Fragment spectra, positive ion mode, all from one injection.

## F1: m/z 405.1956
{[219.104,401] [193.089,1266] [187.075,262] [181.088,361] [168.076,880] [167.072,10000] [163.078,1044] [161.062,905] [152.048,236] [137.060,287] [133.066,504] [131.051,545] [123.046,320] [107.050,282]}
The ion is C22H29O7+. Confidence 1.00. It comes off at 207 s.

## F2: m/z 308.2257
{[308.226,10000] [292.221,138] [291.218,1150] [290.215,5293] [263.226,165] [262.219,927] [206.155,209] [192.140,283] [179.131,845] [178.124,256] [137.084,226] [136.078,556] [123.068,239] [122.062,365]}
C18H30NO3+; most likely C18H29NO3 as [M+H]+. No structure assigned. Confidence 0.99. It comes off at 255 s.

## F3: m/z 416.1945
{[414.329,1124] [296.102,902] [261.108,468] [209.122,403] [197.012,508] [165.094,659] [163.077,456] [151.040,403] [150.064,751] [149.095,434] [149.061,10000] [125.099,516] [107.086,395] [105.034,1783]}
C19H30NO9+; most likely C19H26O9 as [M+NH4]+. No structure assigned. Confidence 0.92. It comes off at 270 s.
Candidates for C19H26O9 [M+NH4]+, with the chance of each: O=C(O)CCC(=O)OCCOCCOCCOCCOC(=O)c1ccccc1 (in silico): 21% | not listed: 79%

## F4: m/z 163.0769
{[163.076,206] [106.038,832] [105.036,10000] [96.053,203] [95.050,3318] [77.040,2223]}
The ion is C10H11O2+. Confidence 0.91. It comes off at 272 s.
Candidates, with the chance of each: Benzoylacetone, CC(=O)CC(=O)c1ccccc1 as [M+H]+: 30% | 2-hydroxypropyl benzoate, CC(O)COC(=O)c1ccccc1 as [M+H-H2O]+: 5% | Allyl benzoate, C=CCOC(=O)c1ccccc1 as [M+H]+: 3% | not listed: 62%

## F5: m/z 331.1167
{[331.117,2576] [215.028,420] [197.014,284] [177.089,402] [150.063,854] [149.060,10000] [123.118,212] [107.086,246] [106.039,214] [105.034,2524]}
C18H19O6+; most likely C18H18O6 as [M+H]+. No structure assigned. Confidence 0.92. It comes off at 287 s.
Candidates for C18H18O6 [M+H]+, with the chance of each: O=C(OCCOOCCOC(=O)c1ccccc1)c1ccccc1 (in silico): 11% | O=C(OCCOCCOC(=O)c1ccccc1O)c1ccccc1 (in silico): 4% | not listed: 85%

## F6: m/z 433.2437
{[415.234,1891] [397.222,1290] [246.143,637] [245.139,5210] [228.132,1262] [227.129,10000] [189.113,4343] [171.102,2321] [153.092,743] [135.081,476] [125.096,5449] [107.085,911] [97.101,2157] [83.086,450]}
Tentative composition C21H37O9+. It comes off at 292 s.

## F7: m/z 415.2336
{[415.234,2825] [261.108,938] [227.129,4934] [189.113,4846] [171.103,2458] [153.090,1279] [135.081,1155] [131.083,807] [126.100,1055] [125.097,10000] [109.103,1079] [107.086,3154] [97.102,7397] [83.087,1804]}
The ion is C21H35O8+. Confidence 0.96. It comes off at 293 s.

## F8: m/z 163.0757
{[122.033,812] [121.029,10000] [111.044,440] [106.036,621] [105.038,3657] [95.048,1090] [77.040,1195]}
The ion is C10H11O2+. Confidence 0.99. It comes off at 308 s.
Candidates, with the chance of each: Propylparaben, CCCOC(=O)c1ccc(O)cc1 as [M+H-H2O]+: 12% | Benzoylacetone, CC(=O)CC(=O)c1ccccc1 as [M+H]+: 7% | Allyl benzoate, C=CCOC(=O)c1ccccc1 as [M+H]+: 6% | 3-hydroxypropyl benzoate, O=C(OCCCO)c1ccccc1 as [M+H-H2O]+: 6% | not listed: 69%

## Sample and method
Organism or sample type: Homo sapiens
Mass spectrometer: maXis
Preparation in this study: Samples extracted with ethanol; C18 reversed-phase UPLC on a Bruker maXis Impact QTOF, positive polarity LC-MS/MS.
Material: oral cavity swab
Clinical group: healthy late preterm infant
Method: C18 RP-UPLC maXis Impact positive mode
